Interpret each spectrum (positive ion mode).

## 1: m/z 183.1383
<57.071, 68>(C4H9+ loss of C7H10O2) <81.071, 81>(C6H9+ loss of C5H10O2) <95.086, 204>(C7H11+ loss of C4H8O2) <105.034, 115> <109.065, 107>(C7H9O+ loss of C4H10O) <109.102, 322>(C8H13+ loss of C3H6O2) <113.060, 999>(C6H9O2+ loss of C5H10) <113.964, 111> <119.086, 162>(C9H11+ loss of C2H8O2) <123.081, 340> <125.060, 83>(C7H9O2+ loss of C4H10) <137.096, 562>(C9H13O+ loss of C2H6O) <147.081, 97> <165.091, 417>
Result: Composition C11H19O2+; not identified further. Observed at 11.2 min.

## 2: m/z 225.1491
<95.086, 361>(C7H11+ loss of C6H10O3) <97.065, 378>(C6H9O+ loss of C7H12O2) <109.102, 369>(C8H13+ loss of C5H8O3) <111.045, 507>(C6H7O2+ loss of C7H14O) <113.060, 999>(C6H9O2+ loss of C7H12O) <123.081, 808> <137.096, 892>(C9H13O+ loss of C4H8O2) <149.097, 752>(C10H13O+ loss of C3H8O2) <161.097, 298>(C11H13O+ loss of C2H8O2) <165.091, 904>(C10H13O2+ loss of C3H8O) <167.071, 573>(C9H11O3+ loss of C4H10) <179.107, 756>(C11H15O2+ loss of C2H6O) <207.102, 476> <207.138, 539>(C13H19O2+ loss of H2O)
Result: Composition C13H21O3+; not identified further. Observed at 11.4 min.

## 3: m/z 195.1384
<93.071, 323>(C7H9+ loss of C5H10O2) <107.086, 459>(C8H11+ loss of C4H8O2) <109.065, 602>(C7H9O+ loss of C5H10O) <111.081, 349>(C7H11O+ loss of C5H8O) <121.102, 301>(C9H13+ loss of C3H6O2) <135.081, 357>(C9H11O+ loss of C3H8O) <137.060, 999>(C8H9O2+ loss of C4H10) <137.096, 433>(C9H13O+ loss of C3H6O) <149.096, 452>(C10H13O+ loss of C2H6O) <153.091, 442>(C9H13O2+ loss of C3H6) <177.055, 731> <177.091, 680> <177.128, 277>(C12H17O+ loss of H2O) <195.138, 332>(precursor)
Result: Composition C12H19O2+; not identified further. Observed at 11.2 min.

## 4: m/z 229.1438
<101.060, 644>(C5H9O2+ loss of C7H12O2) <107.086, 236>(C8H11+ loss of C4H10O4) <109.065, 416>(C7H9O+ loss of C5H12O3) <109.102, 211>(C8H13+ loss of C4H8O4) <111.081, 209>(C7H11O+ loss of C5H10O3) <113.060, 415>(C6H9O2+ loss of C6H12O2) <119.086, 370>(C9H11+ loss of C3H10O4) <123.081, 475> <123.117, 194>(C9H15+ loss of C3H6O4) <147.117, 999>(C11H15+ loss of CH6O4) <151.112, 987>(C10H15O+ loss of C2H6O3) <169.086, 266>(C9H13O3+ loss of C3H8O) <175.112, 198>(C12H15O+ loss of 3 H2O) <193.123, 303>(C12H17O2+ loss of 2 H2O)
Result: Ion C12H21O4+, likely [M+H]+ of C12H20O4; structure open. Observed at 11.2 min.

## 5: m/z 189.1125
<55.055, 142>(C4H7+ loss of C5H10O4) <69.034, 64>(C4H5O+ loss of C5H12O3) <83.086, 257>(C6H11+ loss of C3H6O4) <97.102, 915>(C7H13+ loss of C2H4O4) <106.905, 186> <107.086, 171>(C8H11+ loss of CH6O4) <111.081, 68>(C7H11O+ loss of C2H6O3) <125.097, 999>(C8H13O+ loss of CH2O2 + H2O) <135.081, 68>(C9H11O+ loss of 3 H2O) <143.107, 78>(C8H15O2+ loss of CH2O2) <147.931, 160> <153.091, 69>(C9H13O2+ loss of 2 H2O) <171.102, 133>(C9H15O3+ loss of H2O) <189.113, 273>(precursor)
Result: [M+H]+, C9H16O4, O=C(O)CCCCCCCC(=O)O, Azelaic acid [level 2]. Class: Lipids and lipid-like molecules / Fatty Acyls. Observed at 11.3 min.

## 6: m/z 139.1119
<69.071, 439>(C5H9+ loss of C4H6O) <79.055, 222>(C6H7+ loss of C3H8O) <81.071, 332>(C6H9+ loss of C3H6O) <83.050, 454>(C5H7O+ loss of C4H8) <84.960, 477> <93.071, 975>(C7H9+ loss of C2H6O) <95.050, 727>(C6H7O+ loss of C3H8) <95.086, 376>(C7H11+ loss of C2H4O) <97.065, 748>(C6H9O+ loss of C3H6) <111.081, 334>(C7H11O+ loss of C2H4) <121.029, 386> <121.065, 443> <121.102, 717>(C9H13+ loss of H2O) <139.112, 999>(precursor)
Result: Composition C9H15O+; not identified further. Observed at 11.1 min.

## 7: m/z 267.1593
<98.985, 295> <109.065, 394>(C7H9O+ loss of C8H14O3) <113.060, 613>(C6H9O2+ loss of C9H14O2) <123.081, 948> <139.076, 342>(C8H11O2+ loss of C7H12O2) <161.097, 384>(C11H13O+ loss of C4H10O3) <165.091, 327>(C10H13O2+ loss of C5H10O2) <169.086, 347>(C9H13O3+ loss of C6H10O) <179.107, 321>(C11H15O2+ loss of C4H8O2) <191.107, 308>(C12H15O2+ loss of C3H8O2) <207.101, 291> <209.117, 543>(C12H17O3+ loss of C3H6O) <221.117, 304> <267.157, 999>
Result: Composition C15H23O4+; not identified further. Observed at 11.3 min.

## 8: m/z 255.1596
<109.065, 496>(C7H9O+ loss of C7H14O3) <111.045, 922>(C6H7O2+ loss of C8H16O2) <121.102, 565>(C9H13+ loss of C5H10O4) <123.081, 763> <137.096, 486>(C9H13O+ loss of C5H10O3) <149.097, 669>(C10H13O+ loss of C4H10O3) <153.091, 541>(C9H13O2+ loss of C5H10O2) <167.107, 573>(C10H15O2+ loss of C4H8O2) <177.092, 509>(C11H13O2+ loss of C3H10O2) <179.107, 999>(C11H15O2+ loss of C3H8O2) <191.107, 888>(C12H15O2+ loss of C2H8O2) <195.102, 969>(C11H15O3+ loss of C3H8O) <197.081, 491>(C10H13O4+ loss of C4H10) <219.102, 559>
Result: Ion C14H23O4+, likely [M+H]+ of C14H22O4; structure open. Observed at 11.3 min.

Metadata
Source given for the study: C57BL/6
MS platform: Q-Exactive
Study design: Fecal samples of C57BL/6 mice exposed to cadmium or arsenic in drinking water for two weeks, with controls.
This injection: method: nanoLC Q-Exactive positive DDA
Study: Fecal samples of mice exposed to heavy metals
